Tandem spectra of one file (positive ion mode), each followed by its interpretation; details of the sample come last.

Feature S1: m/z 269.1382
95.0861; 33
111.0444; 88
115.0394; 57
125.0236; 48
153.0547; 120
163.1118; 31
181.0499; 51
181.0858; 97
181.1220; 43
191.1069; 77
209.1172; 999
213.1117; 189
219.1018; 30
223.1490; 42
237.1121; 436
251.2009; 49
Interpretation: Likely formula C14H20O5 ([M+H]+, ion C14H21O5+). Confidence 0.97. It comes off at 10.1 min.
Candidates for C14H20O5 [M+H]+, with the chance of each: 17% methyl 5-(4,4-dimethyl-2,6-dioxocyclohexyl)-5-oxopentanoate, COC(=O)CCCC(=O)C1C(=O)CC(C)(C)CC1=O; 12% COC(=O)CC1CCOC(=O)C12CC(C)(C)CC2=O; 4% COC(=O)CCC(O)=C1C(=O)CC(C)(C)C(C)C1=O (in silico); 67% not listed
Annotated peaks: 111.0444 C6H7O2+ (C8H14O3 lost); 115.0394 C5H7O3+ (C9H14O2 lost); 125.0236 C6H5O3+ (C8H16O2 lost); 153.0547 C8H9O3+ (C6H12O2 lost); 181.0499 C9H9O4+ (C5H12O lost); 181.0858 C10H13O3+ (C4H8O2 lost); 181.1220 C11H17O2+ (C3H4O3 lost); 191.1069 C12H15O2+ (C2H6O3 lost); 209.1172 C12H17O3+ (C2H4O2 lost); 237.1121 C13H17O4+ (CH4O lost)

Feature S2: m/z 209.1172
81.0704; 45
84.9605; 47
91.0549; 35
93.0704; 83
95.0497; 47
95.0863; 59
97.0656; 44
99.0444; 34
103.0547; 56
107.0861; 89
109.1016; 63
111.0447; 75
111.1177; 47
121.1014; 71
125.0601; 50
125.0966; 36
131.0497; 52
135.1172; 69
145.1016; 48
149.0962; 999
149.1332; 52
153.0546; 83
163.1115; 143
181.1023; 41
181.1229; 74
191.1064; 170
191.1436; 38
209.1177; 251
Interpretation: Composition C12H17O3+; not identified further. Confidence 1.00. It comes off at 10.1 min.
Annotated peaks: 81.0704 C6H9+ (C6H8O3 lost); 93.0704 C7H9+ (C5H8O3 lost); 95.0497 C6H7O+ (C6H10O2 lost); 95.0863 C7H11+ (C5H6O3 lost); 97.0656 C6H9O+ (C6H8O2 lost); 103.0547 C8H7+ (C4H10O3 lost); 107.0861 C8H11+ (C4H6O3 lost); 109.1016 C8H13+ (C4H4O3 lost); 111.0447 C6H7O2+ (C6H10O lost); 111.1177 C8H15+ (C4H2O3 lost); 121.1014 C9H13+ (C3H4O3 lost); 125.0601 C7H9O2+ (C5H8O lost); 131.0497 C9H7O+ (C3H10O2 lost); 135.1172 C10H15+ (C2H2O3 lost); 145.1016 C11H13+ (CH2O2 + H2O lost); 149.0962 C10H13O+ (C2H4O2 lost); 153.0546 C8H9O3+ (C4H8 lost); 163.1115 C11H15O+ (CH2O2 lost); 181.1229 C11H17O2+ (CO lost); 191.1064 C12H15O2+ (H2O lost); 209.1177 C12H17O3+ precursor

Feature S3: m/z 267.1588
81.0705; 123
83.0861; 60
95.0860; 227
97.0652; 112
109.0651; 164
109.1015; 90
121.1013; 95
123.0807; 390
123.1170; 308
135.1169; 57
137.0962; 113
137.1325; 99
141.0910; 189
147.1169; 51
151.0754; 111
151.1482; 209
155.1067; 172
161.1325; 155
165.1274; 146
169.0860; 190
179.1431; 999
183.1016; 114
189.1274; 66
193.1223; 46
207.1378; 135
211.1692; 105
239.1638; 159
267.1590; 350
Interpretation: Composition C15H23O4+; not identified further. Confidence 1.00. It comes off at 10.1 min.
Annotated peaks: 81.0705 C6H9+ (C9H14O4 lost); 83.0861 C6H11+ (C9H12O4 lost); 95.0860 C7H11+ (C8H12O4 lost); 97.0652 C6H9O+ (C9H14O3 lost); 109.0651 C7H9O+ (C8H14O3 lost); 109.1015 C8H13+ (C7H10O4 lost); 121.1013 C9H13+ (C6H10O4 lost); 123.0807 C8H11O+ (C7H12O3 lost); 123.1170 C9H15+ (C6H8O4 lost); 135.1169 C10H15+ (C5H8O4 lost); 137.0962 C9H13O+ (C6H10O3 lost); 137.1325 C10H17+ (C5H6O4 lost); 141.0910 C8H13O2+ (C7H10O2 lost); 147.1169 C11H15+ (C4H8O4 lost); 151.0754 C9H11O2+ (C6H12O2 lost); 151.1482 C11H19+ (C4H4O4 lost); 155.1067 C9H15O2+ (C6H8O2 lost); 161.1325 C12H17+ (C3H6O4 lost); 165.1274 C11H17O+ (C4H6O3 lost); 169.0860 C9H13O3+ (C6H10O lost); 179.1431 C12H19O+ (C3H4O3 lost); 183.1016 C10H15O3+ (C5H8O lost); 189.1274 C13H17O+ (C2H6O3 lost); 193.1223 C12H17O2+ (C3H6O2 lost); 207.1378 C13H19O2+ (C2H4O2 lost); 211.1692 C13H23O2+ (C2O2 lost); 267.1590 C15H23O4+ precursor

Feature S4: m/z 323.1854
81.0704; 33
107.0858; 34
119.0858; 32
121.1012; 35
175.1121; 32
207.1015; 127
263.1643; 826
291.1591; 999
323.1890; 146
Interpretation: Likely formula C18H26O5 ([M+H]+, ion C18H27O5+). Confidence 0.96. It comes off at 10.1 min.
Annotated peaks: 207.1015 C12H15O3+ (C6H12O2 lost); 263.1643 C16H23O3+ (C2H4O2 lost); 291.1591 C17H23O4+ (CH4O lost); 323.1890 C18H27O5+ precursor

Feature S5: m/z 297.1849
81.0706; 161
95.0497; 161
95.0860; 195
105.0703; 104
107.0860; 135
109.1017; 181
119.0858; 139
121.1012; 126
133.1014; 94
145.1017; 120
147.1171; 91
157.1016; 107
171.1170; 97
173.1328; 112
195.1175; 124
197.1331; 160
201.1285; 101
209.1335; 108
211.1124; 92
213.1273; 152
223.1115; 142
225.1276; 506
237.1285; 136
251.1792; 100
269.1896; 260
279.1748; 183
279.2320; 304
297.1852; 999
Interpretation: Composition C20H25O2+; not identified further. Confidence 1.00. It comes off at 10.2 min.
Annotated peaks: 81.0706 C6H9+; 95.0497 C6H7O+; 95.0860 C7H11+; 105.0703 C8H9+ (C12H16O2 lost); 107.0860 C8H11+ (C12H14O2 lost); 109.1017 C8H13+ (C12H12O2 lost); 119.0858 C9H11+ (C11H14O2 lost); 121.1012 C9H13+ (C11H12O2 lost); 133.1014 C10H13+ (C10H12O2 lost); 145.1017 C11H13+ (C9H12O2 lost); 147.1171 C11H15+ (C9H10O2 lost); 157.1016 C12H13+ (C8H12O2 lost); 171.1170 C13H15+ (C7H10O2 lost); 173.1328 C13H17+ (C7H8O2 lost); 195.1175 C15H15+ (C5H10O2 lost); 197.1331 C15H17+ (C5H8O2 lost); 201.1285 C14H17O+ (C6H8O lost); 209.1335 C16H17+ (C4H8O2 lost); 211.1124 C15H15O+ (C5H10O lost); 213.1273 C15H17O+ (C5H8O lost); 223.1115 C16H15O+ (C4H10O lost); 225.1276 C16H17O+ (C4H8O lost); 237.1285 C17H17O+ (C3H8O lost); 279.1748 C20H23O+ (H2O lost); 297.1852 C20H25O2+ precursor

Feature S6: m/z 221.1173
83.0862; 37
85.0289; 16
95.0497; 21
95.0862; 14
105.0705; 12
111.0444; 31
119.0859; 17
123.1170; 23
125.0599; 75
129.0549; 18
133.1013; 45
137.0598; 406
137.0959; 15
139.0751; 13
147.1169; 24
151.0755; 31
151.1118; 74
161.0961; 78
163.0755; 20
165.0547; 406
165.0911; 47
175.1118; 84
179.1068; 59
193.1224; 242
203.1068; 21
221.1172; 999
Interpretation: Composition C13H17O3+; not identified further. Confidence 1.00. It comes off at 10.2 min.
Annotated peaks: 83.0862 C6H11+ (C7H6O3 lost); 95.0497 C6H7O+ (C7H10O2 lost); 111.0444 C6H7O2+ (C7H10O lost); 119.0859 C9H11+ (C4H6O3 lost); 123.1170 C9H15+ (C4H2O3 lost); 125.0599 C7H9O2+ (C6H8O lost); 129.0549 C6H9O3+ (C7H8 lost); 133.1013 C10H13+ (C3H4O3 lost); 137.0598 C8H9O2+ (C5H8O lost); 147.1169 C11H15+ (C2H2O3 lost); 151.0755 C9H11O2+ (C4H6O lost); 151.1118 C10H15O+ (C3H2O2 lost); 161.0961 C11H13O+ (C2H4O2 lost); 163.0755 C10H11O2+ (C3H6O lost); 165.0547 C9H9O3+ (C4H8 lost); 165.0911 C10H13O2+ (C3H4O lost); 175.1118 C12H15O+ (CH2O2 lost); 179.1068 C11H15O2+ (C2H2O lost); 193.1224 C12H17O2+ (CO lost); 203.1068 C13H15O2+ (H2O lost); 221.1172 C13H17O3+ precursor

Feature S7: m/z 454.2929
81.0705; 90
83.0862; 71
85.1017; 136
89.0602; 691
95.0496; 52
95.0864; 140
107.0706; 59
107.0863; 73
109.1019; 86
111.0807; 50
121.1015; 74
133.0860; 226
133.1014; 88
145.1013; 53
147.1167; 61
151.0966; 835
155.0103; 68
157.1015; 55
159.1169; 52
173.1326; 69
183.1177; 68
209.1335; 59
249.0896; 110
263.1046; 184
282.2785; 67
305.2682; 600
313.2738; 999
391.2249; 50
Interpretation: Lipid: LPE 16:0 (C21H44NO7P, [M+H]+). It comes off at 10.2 min.
Annotated peaks: 81.0705 C6H9+; 83.0862 C6H11+; 85.1017 C6H13+; 89.0602 C4H9O2+; 95.0496 C6H7O+; 95.0864 C7H11+; 107.0706 C4H11O3+; 107.0863 C8H11+; 109.1019 C8H13+; 111.0807 C7H11O+; 121.1015 C9H13+; 133.0860 C6H13O3+; 133.1014 C10H13+; 145.1013 C11H13+; 147.1167 C11H15+; 151.0966 C6H15O4+; 155.0103 C3H8O5P+; 157.1015 C12H13+; 159.1169 C12H15+; 173.1326 C13H17+; 183.1177 C14H15+; 209.1335 C16H17+; 249.0896 C10H18O5P+; 313.2738 C19H37O3+ (C2H8NO4P lost); 391.2249 C19H36O6P+ (C2H9NO lost)

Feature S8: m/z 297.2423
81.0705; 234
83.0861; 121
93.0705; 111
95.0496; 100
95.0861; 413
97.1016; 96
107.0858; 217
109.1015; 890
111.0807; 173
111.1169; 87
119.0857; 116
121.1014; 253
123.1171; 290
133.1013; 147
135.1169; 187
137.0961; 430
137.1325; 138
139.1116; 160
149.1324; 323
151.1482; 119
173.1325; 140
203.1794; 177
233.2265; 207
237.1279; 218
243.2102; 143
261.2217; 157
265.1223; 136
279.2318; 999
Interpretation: Composition C18H33O3+; not identified further. Confidence 1.00. It comes off at 10.2 min.
Annotated peaks: 81.0705 C6H9+; 83.0861 C6H11+; 93.0705 C7H9+; 95.0496 C6H7O+; 95.0861 C7H11+; 97.1016 C7H13+; 107.0858 C8H11+ (C10H22O3 lost); 109.1015 C8H13+ (C10H20O3 lost); 111.0807 C7H11O+ (C11H22O2 lost); 111.1169 C8H15+ (C10H18O3 lost); 119.0857 C9H11+ (C9H22O3 lost); 121.1014 C9H13+ (C9H20O3 lost); 123.1171 C9H15+ (C9H18O3 lost); 133.1013 C10H13+ (C8H20O3 lost); 135.1169 C10H15+ (C8H18O3 lost); 137.0961 C9H13O+ (C9H20O2 lost); 137.1325 C10H17+ (C8H16O3 lost); 139.1116 C9H15O+ (C9H18O2 lost); 149.1324 C11H17+ (C7H16O3 lost); 151.1482 C11H19+ (C7H14O3 lost); 203.1794 C15H23+ (C3H10O3 lost); 233.2265 C17H29+ (CH2O2 + H2O lost); 261.2217 C18H29O+ (2 H2O lost); 279.2318 C18H31O2+ (H2O lost)

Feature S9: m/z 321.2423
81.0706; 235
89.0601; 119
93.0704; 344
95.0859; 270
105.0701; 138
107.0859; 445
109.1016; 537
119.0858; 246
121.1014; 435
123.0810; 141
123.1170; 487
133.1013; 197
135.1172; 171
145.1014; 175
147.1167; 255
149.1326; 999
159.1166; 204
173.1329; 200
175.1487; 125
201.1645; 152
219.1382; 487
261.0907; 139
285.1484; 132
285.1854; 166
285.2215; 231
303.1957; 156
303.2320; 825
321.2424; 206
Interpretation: Likely formula C20H32O3 ([M+H]+, ion C20H33O3+). Likely class: Prenol lipids. Confidence 0.82. It comes off at 10.2 min.
Annotated peaks: 81.0706 C6H9+; 93.0704 C7H9+; 95.0859 C7H11+; 105.0701 C8H9+; 107.0859 C8H11+; 109.1016 C8H13+; 119.0858 C9H11+; 121.1014 C9H13+; 123.0810 C8H11O+ (C12H22O2 lost); 123.1170 C9H15+ (C11H18O3 lost); 133.1013 C10H13+ (C10H20O3 lost); 135.1172 C10H15+ (C10H18O3 lost); 145.1014 C11H13+ (C9H20O3 lost); 147.1167 C11H15+ (C9H18O3 lost); 149.1326 C11H17+ (C9H16O3 lost); 159.1166 C12H15+ (C8H18O3 lost); 173.1329 C13H17+ (C7H16O3 lost); 175.1487 C13H19+ (C7H14O3 lost); 201.1645 C15H21+ (C5H12O3 lost); 219.1382 C14H19O2+ (C6H14O lost); 285.2215 C20H29O+ (2 H2O lost); 303.2320 C20H31O2+ (H2O lost); 321.2424 C20H33O3+ precursor

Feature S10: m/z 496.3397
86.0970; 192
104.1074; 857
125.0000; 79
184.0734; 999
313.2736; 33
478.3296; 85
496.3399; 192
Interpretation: Level 3: LPC 16:0 | C24H50NO7P | [M+H]+. It comes off at 10.2 min.
Annotated peaks: 86.0970 C5H12N+; 104.1074 C5H14NO+; 125.0000 C2H6O4P+; 184.0734 C5H15NO4P+; 478.3296 C24H49NO6P+ (H2O lost); 496.3399 C24H51NO7P+ precursor

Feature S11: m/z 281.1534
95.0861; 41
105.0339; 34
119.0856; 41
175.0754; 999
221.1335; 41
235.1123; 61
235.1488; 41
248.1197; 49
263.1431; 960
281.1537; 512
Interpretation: Likely formula C19H20O2 ([M+H]+, ion C19H21O2+). Confidence 0.82. It comes off at 10.3 min.
Annotated peaks: 95.0861 C7H11+ (C12H10O2 lost); 119.0856 C9H11+ (C10H10O2 lost); 175.0754 C11H11O2+ (C8H10 lost); 221.1335 C17H17+ (C2H4O2 lost); 235.1123 C17H15O+ (C2H6O lost); 235.1488 C18H19+ (CH2O2 lost); 263.1431 C19H19O+ (H2O lost); 281.1537 C19H21O2+ precursor

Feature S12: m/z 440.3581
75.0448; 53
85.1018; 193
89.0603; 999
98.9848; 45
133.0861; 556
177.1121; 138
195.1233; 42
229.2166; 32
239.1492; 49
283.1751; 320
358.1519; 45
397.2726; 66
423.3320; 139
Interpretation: Likely formula C22H46O7 ([M+NH4]+, ion C22H50NO7+). Likely class: Organooxygen compounds. Confidence 0.97. It comes off at 10.3 min.
Candidates for C22H46O7 [M+NH4]+, with the chance of each: 45% CCCCCCCCCCOCCOCCOCCOCCOCCOCCO; 6% CC(C)CCCCCCCOCCOCCOCCOCCOCCOCCO; 49% not listed
Annotated peaks: 75.0448 C3H7O2+; 85.1018 C6H13+; 89.0603 C4H9O2+; 133.0861 C6H13O3+; 177.1121 C8H17O4+; 195.1233 C8H19O5+; 239.1492 C10H23O6+; 423.3320 C22H47O7+ (NH3 lost)

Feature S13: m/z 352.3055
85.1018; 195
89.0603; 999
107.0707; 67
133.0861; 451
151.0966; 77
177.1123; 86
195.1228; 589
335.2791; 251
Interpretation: Likely formula C18H38O5 ([M+NH4]+, ion C18H42NO5+). Confidence 0.99. It comes off at 10.3 min.
Candidates for C18H38O5 [M+NH4]+, with the chance of each: 37% 2-[2-[2-(2-decoxyethoxy)ethoxy]ethoxy]ethanol, CCCCCCCCCCOCCOCCOCCOCCO; 5% 2-[2-[2-[2-(8-methylnonoxy)ethoxy]ethoxy]ethoxy]ethanol, CC(C)CCCCCCCOCCOCCOCCOCCO; 58% not listed
Annotated peaks: 85.1018 C6H13+; 107.0707 C4H11O3+; 151.0966 C6H15O4+; 195.1228 C8H19O5+ (C10H23N lost)

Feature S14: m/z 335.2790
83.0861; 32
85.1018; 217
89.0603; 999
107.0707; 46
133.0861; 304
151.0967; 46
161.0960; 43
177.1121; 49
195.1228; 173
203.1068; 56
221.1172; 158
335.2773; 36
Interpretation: Likely formula C18H38O5 ([M+H]+, ion C18H39O5+). Confidence 0.97. It comes off at 10.3 min.
Candidates for C18H38O5 [M+H]+, with the chance of each: 30% 2-[2-[2-(2-decoxyethoxy)ethoxy]ethoxy]ethanol, CCCCCCCCCCOCCOCCOCCOCCO; 7% 2-[2-[2-[2-(3-methylnonoxy)ethoxy]ethoxy]ethoxy]ethanol, CCCCCCC(C)CCOCCOCCOCCOCCO; 6% 2-[2-[2-[2-(8-methylnonoxy)ethoxy]ethoxy]ethoxy]ethanol, CC(C)CCCCCCCOCCOCCOCCOCCO; 3% 2-[2-[2-[2-(7-methylnonoxy)ethoxy]ethoxy]ethoxy]ethanol, CCC(C)CCCCCCOCCOCCOCCOCCO; 54% not listed
Annotated peaks: 85.1018 C6H13+; 107.0707 C4H11O3+; 151.0967 C6H15O4+ (C12H24O lost); 195.1228 C8H19O5+ (C10H20 lost); 335.2773 C18H39O5+ precursor

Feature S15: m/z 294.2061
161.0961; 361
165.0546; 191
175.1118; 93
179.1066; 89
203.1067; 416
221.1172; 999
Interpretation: Composition C17H28NO3+; not identified further. Confidence 1.00. It comes off at 10.3 min.
Annotated peaks: 161.0961 C11H13O+ (C6H15NO2 lost); 165.0546 C9H9O3+ (C8H19N lost); 175.1118 C12H15O+ (C5H13NO2 lost); 179.1066 C11H15O2+ (C6H13NO lost); 221.1172 C13H17O3+ (C4H11N lost)

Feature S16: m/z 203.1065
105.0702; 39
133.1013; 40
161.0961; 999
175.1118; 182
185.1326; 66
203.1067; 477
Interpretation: Composition C13H15O2+; not identified further. Confidence 1.00. It comes off at 10.3 min.
Annotated peaks: 161.0961 C11H13O+ (C2H2O lost); 175.1118 C12H15O+ (CO lost); 203.1067 C13H15O2+ precursor

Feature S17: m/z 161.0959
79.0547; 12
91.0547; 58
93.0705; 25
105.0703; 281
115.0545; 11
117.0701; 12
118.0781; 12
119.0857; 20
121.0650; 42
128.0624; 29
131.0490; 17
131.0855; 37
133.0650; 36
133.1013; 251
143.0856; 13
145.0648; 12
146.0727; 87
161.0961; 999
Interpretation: Level 3: related to the [M+H]+ ion of 4-Phenyl-3-buten-2-one, CC(=O)C=Cc1ccccc1, with +CH2 (+14.0157 Da). Likely C11H12O, observed as [M+H]+. Suggests one more CH2 (methylated form or homolog). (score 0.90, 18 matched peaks) Co-elutes with S15, which gives this ion as a fragment: possibly formed in the source. It comes off at 10.4 min.
Annotated peaks: 79.0547 C6H7+ (C5H6O lost); 91.0547 C7H7+ (C4H6O lost); 93.0705 C7H9+ (C4H4O lost); 105.0703 C8H9+ (C3H4O lost); 115.0545 C9H7+ (C2H6O lost); 117.0701 C9H9+ (C2H4O lost); 119.0857 C9H11+ (C2H2O lost); 121.0650 C8H9O+ (C3H4 lost); 128.0624 C10H8+•; 131.0490 C9H7O+ (C2H6 lost); 131.0855 C10H11+ (CH2O lost); 133.1013 C10H13+ (CO lost); 143.0856 C11H11+ (H2O lost); 145.0648 C10H9O+ (CH4 lost); 146.0727 C10H10O+•; 161.0961 C11H13O+ precursor

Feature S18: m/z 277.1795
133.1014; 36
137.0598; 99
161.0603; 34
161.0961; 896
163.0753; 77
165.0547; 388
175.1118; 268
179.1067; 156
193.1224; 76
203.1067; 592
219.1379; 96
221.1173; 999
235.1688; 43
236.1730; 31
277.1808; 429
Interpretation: Composition C17H25O3+; not identified further. Confidence 1.00. It comes off at 10.4 min.
Candidates for C17H24O3 [M+H]+, with the chance of each: 10% CC(C)(C)C1=CC(=CC(=O)CO)C=C(C(C)(C)C)C1=O; 90% not listed
Annotated peaks: 137.0598 C8H9O2+ (C9H16O lost); 161.0961 C11H13O+ (C6H12O2 lost); 163.0753 C10H11O2+ (C7H14O lost); 165.0547 C9H9O3+ (C8H16 lost); 175.1118 C12H15O+ (C5H10O2 lost); 179.1067 C11H15O2+ (C6H10O lost); 193.1224 C12H17O2+ (C5H8O lost); 203.1067 C13H15O2+ (C4H10O lost); 219.1379 C14H19O2+ (C3H6O lost); 221.1173 C13H17O3+ (C4H8 lost); 277.1808 C17H25O3+ precursor

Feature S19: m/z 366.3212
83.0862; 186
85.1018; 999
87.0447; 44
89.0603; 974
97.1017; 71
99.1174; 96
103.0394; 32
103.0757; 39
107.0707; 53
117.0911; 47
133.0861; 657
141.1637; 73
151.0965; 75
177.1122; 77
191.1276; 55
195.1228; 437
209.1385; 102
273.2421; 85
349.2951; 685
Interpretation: Likely formula C19H40O5 ([M+NH4]+, ion C19H44NO5+). Likely class: Organooxygen compounds. Confidence 0.98. It comes off at 10.4 min.
Annotated peaks: 83.0862 C6H11+; 85.1018 C6H13+; 87.0447 C4H7O2+; 97.1017 C7H13+; 99.1174 C7H15+; 107.0707 C4H11O3+; 117.0911 C6H13O2+; 141.1637 C10H21+; 151.0965 C6H15O4+; 191.1276 C9H19O4+ (C10H25NO lost); 195.1228 C8H19O5+ (C11H25N lost); 209.1385 C9H21O5+ (C10H23N lost); 349.2951 C19H41O5+ (NH3 lost)

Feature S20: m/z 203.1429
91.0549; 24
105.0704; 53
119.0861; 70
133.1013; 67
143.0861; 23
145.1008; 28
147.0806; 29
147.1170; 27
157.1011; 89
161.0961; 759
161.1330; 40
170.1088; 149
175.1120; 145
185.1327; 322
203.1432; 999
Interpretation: Composition C14H19O+; not identified further. Confidence 1.00. It comes off at 10.4 min.
Annotated peaks: 105.0704 C8H9+ (C6H10O lost); 119.0861 C9H11+ (C5H8O lost); 133.1013 C10H13+ (C4H6O lost); 157.1011 C12H13+ (C2H6O lost); 161.0961 C11H13O+ (C3H6 lost); 161.1330 C12H17+ (C2H2O lost); 170.1088 C13H14+•; 175.1120 C12H15O+ (C2H4 lost); 185.1327 C14H17+ (H2O lost); 203.1432 C14H19O+ precursor

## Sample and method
Source given for the study: environmental samples
Mass spectrometer: Q Exactive
Preparation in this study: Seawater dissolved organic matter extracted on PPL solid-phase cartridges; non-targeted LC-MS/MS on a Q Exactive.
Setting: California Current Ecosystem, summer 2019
Extract: PPL solid-phase extraction
Material: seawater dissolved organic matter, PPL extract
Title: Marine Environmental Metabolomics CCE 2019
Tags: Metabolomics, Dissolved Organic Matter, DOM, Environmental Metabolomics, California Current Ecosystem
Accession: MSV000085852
